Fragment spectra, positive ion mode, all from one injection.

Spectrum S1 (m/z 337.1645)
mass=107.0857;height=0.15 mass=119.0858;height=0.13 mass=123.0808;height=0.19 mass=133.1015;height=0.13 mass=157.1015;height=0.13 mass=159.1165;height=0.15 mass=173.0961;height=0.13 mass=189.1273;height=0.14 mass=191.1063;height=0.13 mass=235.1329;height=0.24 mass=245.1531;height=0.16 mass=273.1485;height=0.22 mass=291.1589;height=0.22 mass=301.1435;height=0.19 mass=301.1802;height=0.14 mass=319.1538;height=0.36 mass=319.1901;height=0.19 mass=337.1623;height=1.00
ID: Unknown. Observed at 7.3 min.

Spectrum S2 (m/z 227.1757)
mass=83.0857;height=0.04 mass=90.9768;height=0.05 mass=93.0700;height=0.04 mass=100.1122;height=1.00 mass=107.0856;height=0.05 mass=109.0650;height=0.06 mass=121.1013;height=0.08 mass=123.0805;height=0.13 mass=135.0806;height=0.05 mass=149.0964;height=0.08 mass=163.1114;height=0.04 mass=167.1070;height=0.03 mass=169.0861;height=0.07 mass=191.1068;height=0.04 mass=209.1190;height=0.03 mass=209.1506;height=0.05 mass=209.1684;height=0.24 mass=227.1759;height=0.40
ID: The ion is C12H23N2O2+. Observed at 7.2 min.
Peaks:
227.1759 C12H23N2O2+ (precursor)
149.0964 C10H13O+ (loss of C2H10N2O)
135.0806 C9H11O+ (loss of C3H12N2O)
121.1013 C9H13+ (loss of C3H10N2O2)
109.0650 C7H9O+ (loss of C5H14N2O)
107.0856 C8H11+ (loss of C4H12N2O2)
100.1122 C6H14N+ (loss of C6H9NO2)
83.0857 C6H11+ (loss of C6H12N2O2)

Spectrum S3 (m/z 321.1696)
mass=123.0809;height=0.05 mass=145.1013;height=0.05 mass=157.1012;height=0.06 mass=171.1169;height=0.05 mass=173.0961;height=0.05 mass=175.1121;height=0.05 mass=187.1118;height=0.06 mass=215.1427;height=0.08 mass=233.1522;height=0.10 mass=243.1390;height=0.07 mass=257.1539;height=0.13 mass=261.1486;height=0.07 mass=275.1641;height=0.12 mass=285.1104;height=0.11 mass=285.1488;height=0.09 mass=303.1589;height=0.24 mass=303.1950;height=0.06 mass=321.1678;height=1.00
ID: Unassigned. Observed at 7.2 min.

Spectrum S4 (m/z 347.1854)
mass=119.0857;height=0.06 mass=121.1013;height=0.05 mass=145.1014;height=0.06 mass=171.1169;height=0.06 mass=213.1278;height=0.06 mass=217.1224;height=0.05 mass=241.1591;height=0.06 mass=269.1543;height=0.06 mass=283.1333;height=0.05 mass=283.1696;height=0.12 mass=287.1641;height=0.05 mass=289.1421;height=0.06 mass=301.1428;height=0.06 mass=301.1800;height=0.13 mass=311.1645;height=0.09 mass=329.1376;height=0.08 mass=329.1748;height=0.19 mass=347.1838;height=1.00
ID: The ion is C20H27O5+. Observed at 7.5 min.
Peaks:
347.1838 C20H27O5+ (precursor)
329.1748 C20H25O4+ (loss of H2O)
311.1645 C20H23O3+ (loss of 2 H2O)
301.1800 C19H25O3+ (loss of CH2O2)
301.1428 C18H21O4+ (loss of C2H6O)
287.1641 C18H23O3+ (loss of C2H4O2)
283.1696 C19H23O2+ (loss of CH2O2 + H2O)
283.1333 C18H19O3+ (loss of C2H8O2)
269.1543 C18H21O2+ (loss of C2H6O3)
241.1591 C17H21O+ (loss of C3H6O4)
217.1224 C14H17O2+ (loss of C6H10O3)
213.1278 C15H17O+ (loss of C5H10O4)
171.1169 C13H15+ (loss of C7H12O5)
145.1014 C11H13+
121.1013 C9H13+
119.0857 C9H11+

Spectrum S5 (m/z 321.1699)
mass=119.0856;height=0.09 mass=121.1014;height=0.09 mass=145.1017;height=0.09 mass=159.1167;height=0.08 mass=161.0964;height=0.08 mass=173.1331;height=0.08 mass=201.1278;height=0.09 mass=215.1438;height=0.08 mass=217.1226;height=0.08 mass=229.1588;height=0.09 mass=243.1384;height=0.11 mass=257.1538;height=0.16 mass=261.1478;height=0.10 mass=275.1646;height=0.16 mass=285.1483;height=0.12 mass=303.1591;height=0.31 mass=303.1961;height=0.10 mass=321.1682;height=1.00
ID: The ion is C18H25O5+. Observed at 7.5 min.
Peaks:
321.1682 C18H25O5+ (precursor)
303.1591 C18H23O4+ (loss of H2O)
285.1483 C18H21O3+ (loss of 2 H2O)
275.1646 C17H23O3+ (loss of CH2O2)
261.1478 C16H21O3+ (loss of C2H4O2)
257.1538 C17H21O2+ (loss of CH2O2 + H2O)
243.1384 C16H19O2+ (loss of C2H6O3)
229.1588 C16H21O+ (loss of C2H4O4)
217.1226 C14H17O2+ (loss of C4H8O3)
215.1438 C15H19O+ (loss of C3H6O4)
201.1278 C14H17O+ (loss of C4H8O4)
173.1331 C13H17+ (loss of C5H8O5)
161.0964 C11H13O+ (loss of C7H12O4)
159.1167 C12H15+ (loss of C6H10O5)
145.1017 C11H13+ (loss of C7H12O5)
121.1014 C9H13+
119.0856 C9H11+

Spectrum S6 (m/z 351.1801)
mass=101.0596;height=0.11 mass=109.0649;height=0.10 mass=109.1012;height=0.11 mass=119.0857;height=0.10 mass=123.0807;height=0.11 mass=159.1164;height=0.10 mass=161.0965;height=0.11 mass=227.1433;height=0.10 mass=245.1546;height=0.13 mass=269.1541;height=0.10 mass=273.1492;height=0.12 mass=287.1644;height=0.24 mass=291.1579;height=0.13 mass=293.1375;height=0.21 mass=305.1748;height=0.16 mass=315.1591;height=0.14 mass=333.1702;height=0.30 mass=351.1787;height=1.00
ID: Likely formula C19H26O6 ([M+H]+, ion C19H27O6+). Observed at 7.3 min.
Peaks:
351.1787 C19H27O6+ (precursor)
333.1702 C19H25O5+ (loss of H2O)
315.1591 C19H23O4+ (loss of 2 H2O)
305.1748 C18H25O4+ (loss of CH2O2)
293.1375 C16H21O5+ (loss of C3H6O)
287.1644 C18H23O3+ (loss of CH2O2 + H2O)
273.1492 C17H21O3+ (loss of C2H6O3)
269.1541 C18H21O2+ (loss of CH6O4)
245.1546 C16H21O2+ (loss of C3H6O4)
227.1433 C16H19O+ (loss of C3H8O5)
161.0965 C11H13O+ (loss of C8H14O5)
159.1164 C12H15+ (loss of C7H12O6)
119.0857 C9H11+
109.1012 C8H13+
109.0649 C7H9O+
101.0596 C5H9O2+

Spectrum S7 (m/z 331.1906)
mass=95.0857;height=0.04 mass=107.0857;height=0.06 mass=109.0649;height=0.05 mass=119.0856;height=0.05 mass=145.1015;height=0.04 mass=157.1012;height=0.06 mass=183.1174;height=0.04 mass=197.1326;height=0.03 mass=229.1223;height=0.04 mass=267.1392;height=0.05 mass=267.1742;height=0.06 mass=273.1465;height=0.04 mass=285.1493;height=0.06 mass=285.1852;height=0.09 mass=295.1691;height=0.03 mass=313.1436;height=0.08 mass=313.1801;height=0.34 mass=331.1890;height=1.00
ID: The ion is C20H27O4+. Observed at 7.2 min.
Peaks:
331.1890 C20H27O4+ (precursor)
313.1801 C20H25O3+ (loss of H2O)
295.1691 C20H23O2+ (loss of 2 H2O)
285.1852 C19H25O2+ (loss of CH2O2)
285.1493 C18H21O3+ (loss of C2H6O)
267.1742 C19H23O+ (loss of CH2O2 + H2O)
267.1392 C18H19O2+ (loss of C2H8O2)
229.1223 C15H17O2+ (loss of C5H10O2)
197.1326 C15H17+ (loss of C5H10O4)
183.1174 C14H15+ (loss of C6H12O4)
157.1012 C12H13+ (loss of C8H14O4)
145.1015 C11H13+ (loss of C9H14O4)
119.0856 C9H11+
109.0649 C7H9O+
107.0857 C8H11+
95.0857 C7H11+

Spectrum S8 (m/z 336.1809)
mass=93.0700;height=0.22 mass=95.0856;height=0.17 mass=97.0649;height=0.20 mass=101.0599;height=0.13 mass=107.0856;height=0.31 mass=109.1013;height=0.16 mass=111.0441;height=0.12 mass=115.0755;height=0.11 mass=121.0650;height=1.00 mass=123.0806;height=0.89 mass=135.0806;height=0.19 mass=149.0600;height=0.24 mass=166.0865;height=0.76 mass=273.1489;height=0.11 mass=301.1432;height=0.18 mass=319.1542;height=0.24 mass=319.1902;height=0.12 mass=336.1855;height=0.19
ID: The ion is C18H26NO5+. Observed at 7.4 min.
Peaks:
319.1542 C18H23O5+ (loss of NH3)
301.1432 C18H21O4+ (loss of H2O + NH3)
273.1489 C17H21O3+ (loss of CH5NO2)
166.0865 C9H12NO2+ (loss of C9H14O3)
149.0600 C9H9O2+ (loss of C9H17NO3)
135.0806 C9H11O+
121.0650 C8H9O+
115.0755 C6H11O2+
111.0441 C6H7O2+
109.1013 C8H13+
107.0856 C8H11+
101.0599 C5H9O2+
97.0649 C6H9O+
95.0856 C7H11+
93.0700 C7H9+

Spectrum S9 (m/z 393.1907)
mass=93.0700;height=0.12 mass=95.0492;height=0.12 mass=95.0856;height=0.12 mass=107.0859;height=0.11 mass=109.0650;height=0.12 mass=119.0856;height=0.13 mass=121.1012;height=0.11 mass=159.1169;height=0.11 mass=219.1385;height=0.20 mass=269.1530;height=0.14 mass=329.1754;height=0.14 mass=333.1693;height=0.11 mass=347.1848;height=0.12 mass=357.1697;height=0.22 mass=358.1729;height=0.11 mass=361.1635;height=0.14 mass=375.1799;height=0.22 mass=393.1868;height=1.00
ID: Unassigned. Observed at 7.4 min.

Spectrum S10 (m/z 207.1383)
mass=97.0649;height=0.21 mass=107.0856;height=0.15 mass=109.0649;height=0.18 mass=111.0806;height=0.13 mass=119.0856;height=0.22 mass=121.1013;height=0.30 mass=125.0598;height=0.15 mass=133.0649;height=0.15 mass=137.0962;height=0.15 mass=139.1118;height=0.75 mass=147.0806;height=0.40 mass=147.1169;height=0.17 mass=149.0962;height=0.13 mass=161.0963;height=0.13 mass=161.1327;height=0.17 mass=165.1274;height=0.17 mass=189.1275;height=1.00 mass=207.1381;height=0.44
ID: The ion is C13H19O2+. Observed at 7.3 min.
Peaks:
207.1381 C13H19O2+ (precursor)
189.1275 C13H17O+ (loss of H2O)
165.1274 C11H17O+ (loss of C2H2O)
161.1327 C12H17+ (loss of CH2O2)
161.0963 C11H13O+ (loss of C2H6O)
149.0962 C10H13O+ (loss of C3H6O)
147.1169 C11H15+ (loss of C2H4O2)
147.0806 C10H11O+ (loss of C3H8O)
139.1118 C9H15O+ (loss of C4H4O)
137.0962 C9H13O+ (loss of C4H6O)
133.0649 C9H9O+ (loss of C4H10O)
125.0598 C7H9O2+ (loss of C6H10)
121.1013 C9H13+ (loss of C4H6O2)
119.0856 C9H11+ (loss of C4H8O2)
111.0806 C7H11O+ (loss of C6H8O)
109.0649 C7H9O+ (loss of C6H10O)
107.0856 C8H11+ (loss of C5H8O2)
97.0649 C6H9O+ (loss of C7H10O)

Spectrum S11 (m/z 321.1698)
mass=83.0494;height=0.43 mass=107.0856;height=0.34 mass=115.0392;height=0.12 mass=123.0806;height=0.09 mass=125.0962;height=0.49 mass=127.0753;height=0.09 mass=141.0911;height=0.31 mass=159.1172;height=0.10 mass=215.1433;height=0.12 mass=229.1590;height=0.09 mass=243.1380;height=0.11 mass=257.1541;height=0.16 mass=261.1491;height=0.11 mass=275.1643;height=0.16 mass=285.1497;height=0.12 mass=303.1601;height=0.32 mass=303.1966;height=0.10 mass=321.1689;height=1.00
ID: The ion is C18H25O5+. Observed at 7.4 min.
Peaks:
321.1689 C18H25O5+ (precursor)
303.1601 C18H23O4+ (loss of H2O)
285.1497 C18H21O3+ (loss of 2 H2O)
275.1643 C17H23O3+ (loss of CH2O2)
261.1491 C16H21O3+ (loss of C2H4O2)
257.1541 C17H21O2+ (loss of CH2O2 + H2O)
243.1380 C16H19O2+ (loss of C2H6O3)
229.1590 C16H21O+ (loss of C2H4O4)
215.1433 C15H19O+ (loss of C3H6O4)
159.1172 C12H15+ (loss of C6H10O5)
141.0911 C8H13O2+ (loss of C10H12O3)
127.0753 C7H11O2+ (loss of C11H14O3)
125.0962 C8H13O+ (loss of C10H12O4)
115.0392 C5H7O3+
107.0856 C8H11+
83.0494 C5H7O+

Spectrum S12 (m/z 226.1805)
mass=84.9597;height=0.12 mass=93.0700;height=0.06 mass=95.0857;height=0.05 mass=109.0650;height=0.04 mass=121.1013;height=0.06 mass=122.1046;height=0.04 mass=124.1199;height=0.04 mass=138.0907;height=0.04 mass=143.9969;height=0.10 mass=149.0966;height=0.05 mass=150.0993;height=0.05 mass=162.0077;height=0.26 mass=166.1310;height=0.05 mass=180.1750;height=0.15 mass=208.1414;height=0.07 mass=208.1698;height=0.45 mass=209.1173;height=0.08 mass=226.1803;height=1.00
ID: The ion is C13H24NO2+. Observed at 7.5 min.
Peaks:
226.1803 C13H24NO2+ (precursor)
208.1698 C13H22NO+ (loss of H2O)
180.1750 C12H22N+ (loss of CH2O2)
149.0966 C10H13O+ (loss of C3H11NO)
138.0907 C8H12NO+ (loss of C5H12O)
121.1013 C9H13+ (loss of C4H11NO2)
109.0650 C7H9O+ (loss of C6H15NO)
95.0857 C7H11+ (loss of C6H13NO2)
93.0700 C7H9+ (loss of C6H15NO2)

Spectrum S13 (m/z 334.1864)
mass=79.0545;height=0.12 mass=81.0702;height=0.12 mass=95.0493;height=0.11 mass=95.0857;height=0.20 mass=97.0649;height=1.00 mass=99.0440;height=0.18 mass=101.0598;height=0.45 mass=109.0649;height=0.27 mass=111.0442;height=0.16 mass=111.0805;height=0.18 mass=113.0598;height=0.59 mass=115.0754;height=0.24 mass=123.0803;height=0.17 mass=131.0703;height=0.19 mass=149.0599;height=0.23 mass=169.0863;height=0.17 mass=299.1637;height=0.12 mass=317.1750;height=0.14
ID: Likely formula C15H24O7 ([M+NH4]+, ion C15H28NO7+). Observed at 7.2 min.
Peaks:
169.0863 C9H13O3+ (loss of C6H15NO4)
149.0599 C9H9O2+ (loss of C6H19NO5)
131.0703 C6H11O3+
115.0754 C6H11O2+
113.0598 C6H9O2+
111.0805 C7H11O+
111.0442 C6H7O2+
109.0649 C7H9O+
101.0598 C5H9O2+
99.0440 C5H7O2+
97.0649 C6H9O+
95.0857 C7H11+
95.0493 C6H7O+
81.0702 C6H9+
79.0545 C6H7+

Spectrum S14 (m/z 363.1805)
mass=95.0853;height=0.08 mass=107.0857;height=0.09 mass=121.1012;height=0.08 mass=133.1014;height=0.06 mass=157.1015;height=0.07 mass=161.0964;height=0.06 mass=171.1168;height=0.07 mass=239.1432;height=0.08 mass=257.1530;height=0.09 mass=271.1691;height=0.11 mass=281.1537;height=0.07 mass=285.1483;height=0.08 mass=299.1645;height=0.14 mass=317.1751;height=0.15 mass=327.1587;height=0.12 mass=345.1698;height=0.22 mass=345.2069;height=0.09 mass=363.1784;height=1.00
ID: Likely formula C20H26O6 ([M+H]+, ion C20H27O6+). Observed at 7.3 min.
Peaks:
363.1784 C20H27O6+ (precursor)
345.1698 C20H25O5+ (loss of H2O)
327.1587 C20H23O4+ (loss of 2 H2O)
317.1751 C19H25O4+ (loss of CH2O2)
299.1645 C19H23O3+ (loss of CH2O2 + H2O)
285.1483 C18H21O3+ (loss of C2H6O3)
281.1537 C19H21O2+ (loss of CH6O4)
271.1691 C18H23O2+ (loss of C2H4O4)
257.1530 C17H21O2+ (loss of C3H6O4)
239.1432 C17H19O+ (loss of C3H8O5)
171.1168 C13H15+ (loss of C7H12O6)
161.0964 C11H13O+
157.1015 C12H13+
133.1014 C10H13+
121.1012 C9H13+
107.0857 C8H11+
95.0853 C7H11+

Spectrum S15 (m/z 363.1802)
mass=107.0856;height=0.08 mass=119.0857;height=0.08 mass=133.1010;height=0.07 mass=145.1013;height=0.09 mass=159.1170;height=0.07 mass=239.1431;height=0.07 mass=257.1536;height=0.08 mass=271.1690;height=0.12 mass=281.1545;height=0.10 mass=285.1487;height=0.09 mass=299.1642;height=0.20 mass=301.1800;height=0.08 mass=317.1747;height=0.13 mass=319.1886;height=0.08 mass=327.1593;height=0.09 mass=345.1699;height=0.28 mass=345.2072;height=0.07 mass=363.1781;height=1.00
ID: No annotation. Observed at 7.4 min.

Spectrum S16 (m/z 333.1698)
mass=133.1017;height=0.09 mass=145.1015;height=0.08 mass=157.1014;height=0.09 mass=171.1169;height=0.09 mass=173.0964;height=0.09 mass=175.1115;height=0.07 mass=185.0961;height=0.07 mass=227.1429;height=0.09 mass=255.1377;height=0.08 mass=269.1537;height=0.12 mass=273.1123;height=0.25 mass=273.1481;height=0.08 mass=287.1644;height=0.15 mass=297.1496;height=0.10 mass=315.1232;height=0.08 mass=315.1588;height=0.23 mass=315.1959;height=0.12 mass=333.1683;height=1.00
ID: The ion is C19H25O5+. Observed at 7.5 min.
Peaks:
333.1683 C19H25O5+ (precursor)
315.1588 C19H23O4+ (loss of H2O)
297.1496 C19H21O3+ (loss of 2 H2O)
287.1644 C18H23O3+ (loss of CH2O2)
273.1481 C17H21O3+ (loss of C2H4O2)
273.1123 C16H17O4+ (loss of C3H8O)
269.1537 C18H21O2+ (loss of CH2O2 + H2O)
255.1377 C17H19O2+ (loss of C2H6O3)
227.1429 C16H19O+ (loss of C3H6O4)
185.0961 C13H13O+ (loss of C6H12O4)
175.1115 C12H15O+ (loss of C7H10O4)
173.0964 C12H13O+ (loss of C7H12O4)
171.1169 C13H15+ (loss of C6H10O5)
157.1014 C12H13+ (loss of C7H12O5)
145.1015 C11H13+ (loss of C8H12O5)
133.1017 C10H13+

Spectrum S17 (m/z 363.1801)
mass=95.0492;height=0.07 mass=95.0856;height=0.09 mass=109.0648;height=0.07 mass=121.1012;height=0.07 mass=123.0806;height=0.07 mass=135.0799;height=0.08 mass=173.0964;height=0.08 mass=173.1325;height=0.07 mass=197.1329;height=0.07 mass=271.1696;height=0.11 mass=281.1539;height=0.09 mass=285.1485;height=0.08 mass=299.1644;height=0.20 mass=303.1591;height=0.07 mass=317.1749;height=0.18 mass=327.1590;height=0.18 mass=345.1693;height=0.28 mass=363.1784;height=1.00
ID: Likely formula C20H26O6 ([M+H]+, ion C20H27O6+). Observed at 7.1 min.
Peaks:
363.1784 C20H27O6+ (precursor)
345.1693 C20H25O5+ (loss of H2O)
327.1590 C20H23O4+ (loss of 2 H2O)
317.1749 C19H25O4+ (loss of CH2O2)
303.1591 C18H23O4+ (loss of C2H4O2)
299.1644 C19H23O3+ (loss of CH2O2 + H2O)
285.1485 C18H21O3+ (loss of C2H6O3)
281.1539 C19H21O2+ (loss of CH6O4)
271.1696 C18H23O2+ (loss of C2H4O4)
197.1329 C15H17+ (loss of C5H10O6)
173.1325 C13H17+ (loss of C7H10O6)
173.0964 C12H13O+ (loss of C8H14O5)
135.0799 C9H11O+
121.1012 C9H13+
109.0648 C7H9O+
95.0856 C7H11+
95.0492 C6H7O+

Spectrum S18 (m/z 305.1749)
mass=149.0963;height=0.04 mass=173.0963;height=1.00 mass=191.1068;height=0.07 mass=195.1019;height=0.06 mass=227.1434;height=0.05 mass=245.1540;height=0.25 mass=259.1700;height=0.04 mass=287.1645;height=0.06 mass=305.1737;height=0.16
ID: The ion is C18H25O4+. Observed at 7.4 min.
Peaks:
305.1737 C18H25O4+ (precursor)
287.1645 C18H23O3+ (loss of H2O)
245.1540 C16H21O2+ (loss of C2H4O2)
227.1434 C16H19O+ (loss of C2H6O3)
195.1019 C11H15O3+ (loss of C7H10O)
191.1068 C12H15O2+ (loss of C6H10O2)
173.0963 C12H13O+ (loss of C6H12O3)
149.0963 C10H13O+ (loss of C8H12O3)

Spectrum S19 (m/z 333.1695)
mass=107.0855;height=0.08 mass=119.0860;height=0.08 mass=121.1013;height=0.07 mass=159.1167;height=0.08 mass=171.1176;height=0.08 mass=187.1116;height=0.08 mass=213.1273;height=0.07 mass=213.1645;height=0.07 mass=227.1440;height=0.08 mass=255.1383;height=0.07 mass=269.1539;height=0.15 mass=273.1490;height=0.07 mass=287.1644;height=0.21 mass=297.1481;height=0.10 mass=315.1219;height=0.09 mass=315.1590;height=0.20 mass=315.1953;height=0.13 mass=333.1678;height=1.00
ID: Not annotated. Observed at 7.3 min.

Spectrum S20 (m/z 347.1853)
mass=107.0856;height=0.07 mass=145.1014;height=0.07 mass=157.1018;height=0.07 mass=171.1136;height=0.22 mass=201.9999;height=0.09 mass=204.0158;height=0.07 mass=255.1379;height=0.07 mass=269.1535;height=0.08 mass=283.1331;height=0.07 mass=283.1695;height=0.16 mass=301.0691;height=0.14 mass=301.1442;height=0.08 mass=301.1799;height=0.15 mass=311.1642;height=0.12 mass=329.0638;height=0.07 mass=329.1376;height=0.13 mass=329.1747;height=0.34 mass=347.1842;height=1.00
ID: The ion is C20H27O5+. Observed at 7.3 min.
Chance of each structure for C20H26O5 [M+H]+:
CC1CC2OC(=O)C3(C)CCCC(C)(C23)C12CC(=O)C1(C=COC1)O2 9%
xerophilusin B, C=C1C(=O)C23C4OC5OC2(O)C(O)C2C(C)(C)CCCC52C3CCC14 7%
C=C1C(=O)C23CC1CC(O)C2C1(C)CCCC2(C)C(=O)OC(C21)C3O 3%
something else 81%
Peaks:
347.1842 C20H27O5+ (precursor)
329.1747 C20H25O4+ (loss of H2O)
311.1642 C20H23O3+ (loss of 2 H2O)
301.1799 C19H25O3+ (loss of CH2O2)
301.1442 C18H21O4+ (loss of C2H6O)
283.1695 C19H23O2+ (loss of CH2O2 + H2O)
283.1331 C18H19O3+ (loss of C2H8O2)
269.1535 C18H21O2+ (loss of C2H6O3)
255.1379 C17H19O2+ (loss of C3H8O3)
157.1018 C12H13+ (loss of C8H14O5)
145.1014 C11H13+
107.0856 C8H11+

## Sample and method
Source given for the study: environmental samples
MS platform: Q Exactive
Study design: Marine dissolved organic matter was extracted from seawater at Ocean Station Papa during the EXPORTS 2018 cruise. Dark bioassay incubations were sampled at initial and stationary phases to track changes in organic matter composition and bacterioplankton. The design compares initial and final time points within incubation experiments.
Setting: dark incubation experiment
Extract: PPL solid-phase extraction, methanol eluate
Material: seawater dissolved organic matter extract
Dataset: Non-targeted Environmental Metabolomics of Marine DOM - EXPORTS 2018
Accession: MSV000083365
